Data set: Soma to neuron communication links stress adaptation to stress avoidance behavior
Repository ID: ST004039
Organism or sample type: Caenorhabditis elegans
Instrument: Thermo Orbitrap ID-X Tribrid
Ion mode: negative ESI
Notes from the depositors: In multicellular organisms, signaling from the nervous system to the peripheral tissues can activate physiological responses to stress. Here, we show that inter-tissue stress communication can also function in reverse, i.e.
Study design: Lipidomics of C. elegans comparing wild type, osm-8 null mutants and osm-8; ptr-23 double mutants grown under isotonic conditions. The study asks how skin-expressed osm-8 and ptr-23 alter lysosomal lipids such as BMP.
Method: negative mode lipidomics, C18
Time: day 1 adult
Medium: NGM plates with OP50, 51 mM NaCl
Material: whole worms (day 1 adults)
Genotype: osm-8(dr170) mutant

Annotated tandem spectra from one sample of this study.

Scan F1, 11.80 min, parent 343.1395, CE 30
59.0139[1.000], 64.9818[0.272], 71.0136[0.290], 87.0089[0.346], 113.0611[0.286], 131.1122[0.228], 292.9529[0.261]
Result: Ion formula C16H23O8-; adduct and structure open. (p = 0.90).
Peaks:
- m/z 59.0139 C2H3O2-
- m/z 71.0136 C3H3O2-
- m/z 87.0089 C3H3O3-
- m/z 113.0611 C6H9O2-

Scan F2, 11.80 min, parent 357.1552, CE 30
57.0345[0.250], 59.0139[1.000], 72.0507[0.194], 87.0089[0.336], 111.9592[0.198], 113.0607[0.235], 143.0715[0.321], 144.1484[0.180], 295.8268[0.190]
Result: Ion formula C17H25O8-; adduct and structure open. (p = 0.96).
Peaks:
- m/z 57.0345 C3H5O-
- m/z 59.0139 C2H3O2-
- m/z 87.0089 C3H3O3-
- m/z 113.0607 C6H9O2-
- m/z 143.0715 C7H11O3-

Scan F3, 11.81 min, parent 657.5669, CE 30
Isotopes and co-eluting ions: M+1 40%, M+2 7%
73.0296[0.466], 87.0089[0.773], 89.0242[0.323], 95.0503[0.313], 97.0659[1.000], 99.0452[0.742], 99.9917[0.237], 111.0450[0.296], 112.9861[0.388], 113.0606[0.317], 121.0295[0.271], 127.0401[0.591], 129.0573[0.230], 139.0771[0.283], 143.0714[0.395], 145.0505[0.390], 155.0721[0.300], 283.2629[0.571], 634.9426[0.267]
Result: Precursor ion composition C39H77O7-; no structure assigned.
Peaks:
- m/z 73.0296 C3H5O2-
- m/z 87.0089 C3H3O3-
- m/z 89.0242 C3H5O3-
- m/z 95.0503 C6H7O-
- m/z 97.0659 C6H9O-
- m/z 99.0452 C5H7O2-
- m/z 111.0450 C6H7O2-
- m/z 113.0606 C6H9O2-
- m/z 121.0295 C7H5O2-
- m/z 127.0401 C6H7O3-
- m/z 139.0771 C8H11O2-
- m/z 143.0714 C7H11O3-
- m/z 145.0505 C6H9O4-
- m/z 155.0721 C8H11O3-

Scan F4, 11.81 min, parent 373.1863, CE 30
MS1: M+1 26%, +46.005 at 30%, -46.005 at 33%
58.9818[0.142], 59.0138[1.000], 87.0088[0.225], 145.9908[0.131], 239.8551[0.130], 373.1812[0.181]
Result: Ion formula C18H29O8-; adduct and structure open. (p = 0.92).
Peaks:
- m/z 59.0138 C2H3O2-
- m/z 87.0088 C3H3O3-

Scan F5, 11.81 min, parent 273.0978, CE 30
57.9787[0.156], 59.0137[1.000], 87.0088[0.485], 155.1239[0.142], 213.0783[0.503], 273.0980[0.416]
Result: Ion formula C12H17O7-; adduct and structure open. (p = 0.93).
Peaks:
- m/z 59.0137 C2H3O2-
- m/z 87.0088 C3H3O3-
- m/z 273.0980 precursor

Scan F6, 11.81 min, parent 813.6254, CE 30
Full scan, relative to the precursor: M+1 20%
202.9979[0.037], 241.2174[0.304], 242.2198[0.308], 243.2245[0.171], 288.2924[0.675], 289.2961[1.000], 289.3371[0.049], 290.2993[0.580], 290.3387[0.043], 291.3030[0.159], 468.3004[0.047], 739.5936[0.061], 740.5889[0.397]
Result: Unassigned.

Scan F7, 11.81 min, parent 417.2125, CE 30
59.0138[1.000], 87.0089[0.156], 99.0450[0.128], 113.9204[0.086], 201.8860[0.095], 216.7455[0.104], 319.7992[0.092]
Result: Ion formula C20H33O9-; adduct and structure open. (p = 0.92).
Peaks:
- m/z 59.0138 C2H3O2-
- m/z 87.0089 C3H3O3-
- m/z 99.0450 C5H7O2-

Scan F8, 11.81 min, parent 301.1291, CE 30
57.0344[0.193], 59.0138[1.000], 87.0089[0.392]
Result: Ion formula C14H21O7-; adduct and structure open. (p = 0.98).
Peaks:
- m/z 57.0344 C3H5O-
- m/z 59.0138 C2H3O2-
- m/z 87.0089 C3H3O3-

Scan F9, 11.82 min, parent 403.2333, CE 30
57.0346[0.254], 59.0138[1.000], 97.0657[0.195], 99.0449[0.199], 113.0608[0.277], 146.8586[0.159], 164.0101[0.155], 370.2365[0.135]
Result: Ion formula C20H35O8-; adduct and structure open. (p = 0.98).
Peaks:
- m/z 57.0346 C3H5O-
- m/z 59.0138 C2H3O2-
- m/z 97.0657 C6H9O-
- m/z 99.0449 C5H7O2-
- m/z 113.0608 C6H9O2-

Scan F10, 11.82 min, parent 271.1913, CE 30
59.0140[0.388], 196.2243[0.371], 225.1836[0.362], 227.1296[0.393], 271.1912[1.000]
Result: Ion formula C15H27O4-; adduct and structure open. (p = 0.99).
Peaks:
- m/z 59.0140 C2H3O2-
- m/z 227.1296 C12H19O4-
- m/z 271.1912 precursor

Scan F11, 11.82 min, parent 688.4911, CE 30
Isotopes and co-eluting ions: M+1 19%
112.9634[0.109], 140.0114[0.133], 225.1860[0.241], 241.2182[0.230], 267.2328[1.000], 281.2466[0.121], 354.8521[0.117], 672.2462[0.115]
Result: [M-H]- of PE 15:0_17:1, C37H72NO8P (rule-based lipid annotation).
Peaks:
- m/z 140.0114 C2H7NO4P-
- m/z 225.1860 C14H25O2-
- m/z 241.2182 C15H29O2-
- m/z 267.2328 C17H31O2-

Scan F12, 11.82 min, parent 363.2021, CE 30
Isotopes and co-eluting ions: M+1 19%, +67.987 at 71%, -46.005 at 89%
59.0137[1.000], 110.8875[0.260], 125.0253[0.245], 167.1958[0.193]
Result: Ion formula C17H31O8-; adduct and structure open. (p = 0.94).
Peaks:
- m/z 59.0137 C2H3O2-
- m/z 125.0253 C6H5O3-

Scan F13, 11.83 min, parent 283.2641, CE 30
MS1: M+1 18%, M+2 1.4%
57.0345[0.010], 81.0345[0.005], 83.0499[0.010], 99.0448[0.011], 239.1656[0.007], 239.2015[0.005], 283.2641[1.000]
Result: Ion formula C18H35O2-; adduct and structure open. May be an in-source fragment. (p = 1.00).
Peaks:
- m/z 57.0345 C3H5O-
- m/z 81.0345 C5H5O-
- m/z 83.0499 C5H7O-
- m/z 99.0448 C5H7O2-
- m/z 239.2015 C15H27O2-
- m/z 283.2641 precursor

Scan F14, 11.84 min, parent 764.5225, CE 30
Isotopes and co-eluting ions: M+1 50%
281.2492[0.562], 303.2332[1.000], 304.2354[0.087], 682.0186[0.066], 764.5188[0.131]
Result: Ion C43H75NO8P-, likely [M-H]- of C43H76NO8P; structure open. (p = 0.99).
Peaks:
- m/z 281.2492 C18H33O2-
- m/z 303.2332 C20H31O2-
- m/z 764.5188 precursor

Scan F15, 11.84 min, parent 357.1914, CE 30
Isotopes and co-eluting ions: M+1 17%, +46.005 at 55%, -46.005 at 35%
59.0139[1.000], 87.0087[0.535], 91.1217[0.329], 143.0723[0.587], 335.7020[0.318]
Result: Ion formula C18H29O7-; adduct and structure open. (p = 0.94).
Peaks:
- m/z 59.0139 C2H3O2-
- m/z 87.0087 C3H3O3-
- m/z 143.0723 C7H11O3-

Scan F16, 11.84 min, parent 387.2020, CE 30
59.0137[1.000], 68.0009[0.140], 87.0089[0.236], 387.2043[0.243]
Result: Ion formula C19H31O8-; adduct and structure open. (p = 0.90).
Peaks:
- m/z 59.0137 C2H3O2-
- m/z 87.0089 C3H3O3-
- m/z 387.2043 precursor

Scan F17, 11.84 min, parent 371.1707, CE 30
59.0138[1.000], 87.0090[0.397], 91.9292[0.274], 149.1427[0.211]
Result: Ion formula C18H27O8-; adduct and structure open. (p = 0.92).
Peaks:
- m/z 59.0138 C2H3O2-
- m/z 87.0090 C3H3O3-

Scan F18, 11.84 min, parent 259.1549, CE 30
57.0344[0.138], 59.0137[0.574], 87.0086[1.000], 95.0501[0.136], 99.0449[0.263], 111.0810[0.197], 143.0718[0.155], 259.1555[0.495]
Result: Ion formula C13H23O5-; adduct and structure open. (p = 1.00).
Peaks:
- m/z 57.0344 C3H5O-
- m/z 59.0137 C2H3O2-
- m/z 87.0086 C3H3O3-
- m/z 95.0501 C6H7O-
- m/z 99.0449 C5H7O2-
- m/z 111.0810 C7H11O-
- m/z 143.0718 C7H11O3-
- m/z 259.1555 precursor
